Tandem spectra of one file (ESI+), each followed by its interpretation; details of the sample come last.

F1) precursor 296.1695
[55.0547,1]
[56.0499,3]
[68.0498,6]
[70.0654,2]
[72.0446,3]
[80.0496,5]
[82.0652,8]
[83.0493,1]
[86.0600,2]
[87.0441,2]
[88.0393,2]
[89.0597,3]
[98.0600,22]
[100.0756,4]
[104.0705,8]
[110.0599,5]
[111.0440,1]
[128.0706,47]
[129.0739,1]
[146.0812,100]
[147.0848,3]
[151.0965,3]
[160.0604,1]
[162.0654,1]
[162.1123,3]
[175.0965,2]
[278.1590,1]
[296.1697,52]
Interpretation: Ion formula probably C12H26NO7+. RT = 0.4 min.
Peak assignments: 296.1697 C12H26NO7+ precursor; 146.0812 C6H12NO3+ loss of C6H14O4; 128.0706 C6H10NO2+ loss of C6H16O5; 110.0599 C6H8NO+ loss of C6H18O6; 104.0705 C4H10NO2+ loss of C8H16O5; 100.0756 C5H10NO+ loss of C7H16O6; 98.0600 C5H8NO+ loss of C7H18O6; 82.0652 C5H8N+; 80.0496 C5H6N+; 68.0498 C4H6N+

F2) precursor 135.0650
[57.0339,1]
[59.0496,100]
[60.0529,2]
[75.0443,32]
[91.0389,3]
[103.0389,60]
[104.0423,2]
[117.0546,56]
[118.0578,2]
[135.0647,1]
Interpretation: C5H11O4+; most likely C5H10O4 as [M+H]+. No structure assigned. RT = 0.5 min.
Peak assignments: 135.0647 C5H11O4+ precursor; 117.0546 C5H9O3+ loss of H2O; 103.0389 C4H7O3+ loss of CH4O; 75.0443 C3H7O2+ loss of C2H4O2; 59.0496 C3H7O+ loss of C2H4O3

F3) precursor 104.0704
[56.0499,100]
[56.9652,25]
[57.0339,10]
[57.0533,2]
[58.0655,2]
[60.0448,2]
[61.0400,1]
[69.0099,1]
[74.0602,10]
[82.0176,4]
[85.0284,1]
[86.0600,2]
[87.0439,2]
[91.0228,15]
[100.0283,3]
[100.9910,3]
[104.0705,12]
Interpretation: C4H10NO2+; most likely C4H9NO2 as [M+H]+. No structure assigned. RT = 0.4 min.
Peak assignments: 104.0705 C4H10NO2+ precursor; 74.0602 C3H8NO+ loss of CH2O; 57.0339 C3H5O+ loss of CH5NO; 56.0499 C3H6N+ loss of CH4O2

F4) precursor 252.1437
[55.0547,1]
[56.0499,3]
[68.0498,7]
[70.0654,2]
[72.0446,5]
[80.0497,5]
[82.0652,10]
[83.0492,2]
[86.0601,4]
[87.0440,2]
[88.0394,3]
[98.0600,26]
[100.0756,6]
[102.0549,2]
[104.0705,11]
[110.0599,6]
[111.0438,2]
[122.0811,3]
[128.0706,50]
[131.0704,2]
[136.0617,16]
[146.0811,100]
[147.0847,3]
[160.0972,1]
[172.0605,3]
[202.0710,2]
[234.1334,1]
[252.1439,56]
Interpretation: Composition C10H22NO6+; not identified further. RT = 0.4 min.
Peak assignments: 252.1439 C10H22NO6+ precursor; 146.0811 C6H12NO3+ loss of C4H10O3; 128.0706 C6H10NO2+ loss of C4H12O4; 110.0599 C6H8NO+ loss of C4H14O5; 104.0705 C4H10NO2+ loss of C6H12O4; 100.0756 C5H10NO+ loss of C5H12O5; 98.0600 C5H8NO+ loss of C5H14O5; 82.0652 C5H8N+ loss of C5H14O6; 80.0497 C5H6N+ loss of C5H16O6; 72.0446 C3H6NO+ loss of C7H16O5; 68.0498 C4H6N+ loss of C6H16O6

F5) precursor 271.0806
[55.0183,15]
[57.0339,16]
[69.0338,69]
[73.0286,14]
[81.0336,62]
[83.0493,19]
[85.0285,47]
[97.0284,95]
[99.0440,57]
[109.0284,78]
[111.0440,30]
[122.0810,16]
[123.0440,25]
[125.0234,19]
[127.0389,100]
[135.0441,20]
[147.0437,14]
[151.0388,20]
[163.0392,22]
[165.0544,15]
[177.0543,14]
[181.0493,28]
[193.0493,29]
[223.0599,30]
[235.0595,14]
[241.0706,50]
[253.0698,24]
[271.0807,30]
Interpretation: Composition C12H15O7+; not identified further. RT = 0.4 min.
Peak assignments: 271.0807 C12H15O7+ precursor; 253.0698 C12H13O6+ loss of H2O; 241.0706 C11H13O6+ loss of CH2O; 235.0595 C12H11O5+ loss of 2 H2O; 223.0599 C11H11O5+ loss of CH4O2; 193.0493 C10H9O4+ loss of C2H6O3; 181.0493 C9H9O4+ loss of C3H6O3; 177.0543 C10H9O3+ loss of C2H6O4; 165.0544 C9H9O3+ loss of C3H6O4; 163.0392 C9H7O3+ loss of C3H8O4; 151.0388 C8H7O3+ loss of C4H8O4; 147.0437 C9H7O2+ loss of C3H8O5; 135.0441 C8H7O2+ loss of C4H8O5; 127.0389 C6H7O3+ loss of C6H8O4; 125.0234 C6H5O3+ loss of C6H10O4; 123.0440 C7H7O2+ loss of C5H8O5; 111.0440 C6H7O2+ loss of C6H8O5; 109.0284 C6H5O2+ loss of C6H10O5; 99.0440 C5H7O2+ loss of C7H8O5; 97.0284 C5H5O2+ loss of C7H10O5; 85.0285 C4H5O2+ loss of C8H10O5; 83.0493 C5H7O+ loss of C7H8O6; 81.0336 C5H5O+ loss of C7H10O6; 73.0286 C3H5O2+ loss of C9H10O5; 69.0338 C4H5O+; 57.0339 C3H5O+; 55.0183 C3H3O+

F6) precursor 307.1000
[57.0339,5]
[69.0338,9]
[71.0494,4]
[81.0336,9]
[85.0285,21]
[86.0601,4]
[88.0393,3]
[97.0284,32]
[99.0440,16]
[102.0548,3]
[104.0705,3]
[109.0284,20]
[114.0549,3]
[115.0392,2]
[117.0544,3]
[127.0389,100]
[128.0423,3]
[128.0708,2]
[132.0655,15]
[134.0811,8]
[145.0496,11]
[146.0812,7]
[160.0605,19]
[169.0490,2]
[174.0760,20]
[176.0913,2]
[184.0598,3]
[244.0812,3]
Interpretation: Composition C12H19O9+; not identified further. RT = 0.4 min.
Peak assignments: 145.0496 C6H9O4+ loss of C6H10O5; 127.0389 C6H7O3+ loss of C6H12O6; 109.0284 C6H5O2+ loss of C6H14O7; 99.0440 C5H7O2+; 97.0284 C5H5O2+; 85.0285 C4H5O2+; 81.0336 C5H5O+; 69.0338 C4H5O+; 57.0339 C3H5O+

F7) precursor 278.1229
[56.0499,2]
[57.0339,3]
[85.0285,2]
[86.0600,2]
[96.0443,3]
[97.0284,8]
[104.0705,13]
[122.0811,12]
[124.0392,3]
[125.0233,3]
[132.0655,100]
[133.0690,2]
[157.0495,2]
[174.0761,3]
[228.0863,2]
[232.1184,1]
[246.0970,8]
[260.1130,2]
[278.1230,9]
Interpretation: Composition C11H20NO7+; not identified further. RT = 0.5 min.
Peak assignments: 278.1230 C11H20NO7+ precursor; 246.0970 C10H16NO6+ loss of CH4O; 132.0655 C5H10NO3+ loss of C6H10O4; 122.0811 C4H12NO3+ loss of C7H8O4; 104.0705 C4H10NO2+ loss of C7H10O5; 97.0284 C5H5O2+ loss of C6H15NO5

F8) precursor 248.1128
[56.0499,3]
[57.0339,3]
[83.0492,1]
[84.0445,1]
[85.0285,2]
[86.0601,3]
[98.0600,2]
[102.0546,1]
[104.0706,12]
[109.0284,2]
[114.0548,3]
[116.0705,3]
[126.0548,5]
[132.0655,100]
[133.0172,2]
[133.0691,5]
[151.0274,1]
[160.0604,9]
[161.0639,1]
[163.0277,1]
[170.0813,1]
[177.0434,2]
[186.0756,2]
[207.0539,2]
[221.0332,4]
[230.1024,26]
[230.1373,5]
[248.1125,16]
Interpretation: C10H18NO6+; most likely C10H17NO6 as [M+H]+. No structure assigned. RT = 0.4 min.
Peak assignments: 248.1125 C10H18NO6+ precursor; 230.1024 C10H16NO5+ loss of H2O; 160.0604 C6H10NO4+ loss of C4H8O2; 132.0655 C5H10NO3+ loss of C5H8O3; 126.0548 C6H8NO2+ loss of C4H10O4; 104.0706 C4H10NO2+ loss of C6H8O4

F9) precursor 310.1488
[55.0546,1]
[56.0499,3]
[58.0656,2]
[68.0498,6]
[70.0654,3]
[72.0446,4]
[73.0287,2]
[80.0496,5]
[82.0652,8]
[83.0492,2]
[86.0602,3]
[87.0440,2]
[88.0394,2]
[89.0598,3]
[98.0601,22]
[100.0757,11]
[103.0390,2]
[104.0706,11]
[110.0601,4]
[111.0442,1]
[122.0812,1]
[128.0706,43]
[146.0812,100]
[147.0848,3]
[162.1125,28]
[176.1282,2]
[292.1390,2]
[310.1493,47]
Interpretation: Ion formula probably C12H24NO8+. RT = 0.4 min.
Peak assignments: 310.1493 C12H24NO8+ precursor; 162.1125 C7H16NO3+ loss of C5H8O5; 146.0812 C6H12NO3+ loss of C6H12O5; 128.0706 C6H10NO2+ loss of C6H14O6; 110.0601 C6H8NO+; 104.0706 C4H10NO2+; 100.0757 C5H10NO+; 98.0601 C5H8NO+; 82.0652 C5H8N+; 80.0496 C5H6N+; 68.0498 C4H6N+

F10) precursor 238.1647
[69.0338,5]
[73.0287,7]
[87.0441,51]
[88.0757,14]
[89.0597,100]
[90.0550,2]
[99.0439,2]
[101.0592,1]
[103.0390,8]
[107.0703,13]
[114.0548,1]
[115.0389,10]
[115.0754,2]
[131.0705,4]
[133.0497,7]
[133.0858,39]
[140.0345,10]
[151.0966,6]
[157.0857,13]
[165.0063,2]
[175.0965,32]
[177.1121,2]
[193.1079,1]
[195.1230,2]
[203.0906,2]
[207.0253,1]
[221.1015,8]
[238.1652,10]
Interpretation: Composition C10H24NO5+; not identified further. RT = 0.5 min.
Chance of each structure: 15-Crown-5, C1COCCOCCOCCOCCO1 as [M+NH4]+ (18%); 2-[2-[2-(2-ethenoxyethoxy)ethoxy]ethoxy]ethanol, C=COCCOCCOCCOCCO as [M+NH4]+ (17%); 2-[2-[2-[2-(2-aminoethoxy)ethoxy]ethoxy]ethoxy]ethanol, NCCOCCOCCOCCOCCO as [M+H]+ (10%); not listed (55%)
Peak assignments: 238.1652 C10H24NO5+ precursor; 175.0965 C8H15O4+ loss of C2H9NO; 157.0857 C8H13O3+ loss of C2H11NO2; 151.0966 C6H15O4+ loss of C4H9NO; 115.0389 C5H7O3+ loss of C5H17NO2; 107.0703 C4H11O3+ loss of C6H13NO2; 103.0390 C4H7O3+ loss of C6H17NO2; 89.0597 C4H9O2+ loss of C6H15NO3; 87.0441 C4H7O2+ loss of C6H17NO3; 73.0287 C3H5O2+ loss of C7H19NO3; 69.0338 C4H5O+ loss of C6H19NO4

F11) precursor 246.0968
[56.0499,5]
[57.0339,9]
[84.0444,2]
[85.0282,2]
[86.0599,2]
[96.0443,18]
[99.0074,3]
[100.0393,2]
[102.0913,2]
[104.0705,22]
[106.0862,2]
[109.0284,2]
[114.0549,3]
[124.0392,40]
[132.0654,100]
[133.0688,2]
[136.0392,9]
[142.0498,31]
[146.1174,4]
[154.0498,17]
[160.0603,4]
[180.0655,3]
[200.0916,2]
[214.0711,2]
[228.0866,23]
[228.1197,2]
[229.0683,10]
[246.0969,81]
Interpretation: Composition C10H16NO6+; not identified further. RT = 0.4 min.
Peak assignments: 246.0969 C10H16NO6+ precursor; 228.0866 C10H14NO5+ loss of H2O; 160.0603 C6H10NO4+ loss of C4H6O2; 154.0498 C7H8NO3+ loss of C3H8O3; 142.0498 C6H8NO3+ loss of C4H8O3; 136.0392 C7H6NO2+ loss of C3H10O4; 132.0654 C5H10NO3+ loss of C5H6O3; 124.0392 C6H6NO2+ loss of C4H10O4; 104.0705 C4H10NO2+ loss of C6H6O4; 96.0443 C5H6NO+ loss of C5H10O5; 57.0339 C3H5O+ loss of C7H11NO5; 56.0499 C3H6N+ loss of C7H10O6

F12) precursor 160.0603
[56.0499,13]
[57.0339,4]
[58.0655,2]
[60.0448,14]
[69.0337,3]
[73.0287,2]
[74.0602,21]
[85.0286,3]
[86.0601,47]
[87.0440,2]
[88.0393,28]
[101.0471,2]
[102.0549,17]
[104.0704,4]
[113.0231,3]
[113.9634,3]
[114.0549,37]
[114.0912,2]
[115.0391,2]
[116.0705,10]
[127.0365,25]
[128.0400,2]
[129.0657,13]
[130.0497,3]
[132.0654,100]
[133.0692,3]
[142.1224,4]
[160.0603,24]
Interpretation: Composition C6H10NO4+; not identified further. Possibly formed in the source. RT = 0.4 min.
Peak assignments: 160.0603 C6H10NO4+ precursor; 132.0654 C5H10NO3+ loss of CO; 116.0705 C5H10NO2+ loss of CO2; 114.0549 C5H8NO2+ loss of CH2O2; 102.0549 C4H8NO2+ loss of C2H2O2; 88.0393 C3H6NO2+ loss of C3H4O2; 86.0601 C4H8NO+ loss of C2H2O3; 74.0602 C3H8NO+ loss of C3H2O3; 60.0448 C2H6NO+ loss of C4H4O3; 57.0339 C3H5O+ loss of C3H5NO3; 56.0499 C3H6N+ loss of C3H4O4

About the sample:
Source given for the study: environmental samples
Instrument: Q Exactive
Study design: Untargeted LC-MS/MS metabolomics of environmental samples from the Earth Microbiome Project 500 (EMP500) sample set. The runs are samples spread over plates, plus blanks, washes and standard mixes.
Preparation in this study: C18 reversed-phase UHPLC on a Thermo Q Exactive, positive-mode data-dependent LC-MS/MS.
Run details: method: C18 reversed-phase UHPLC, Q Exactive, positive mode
Dataset: EMP 500 Metabolomics
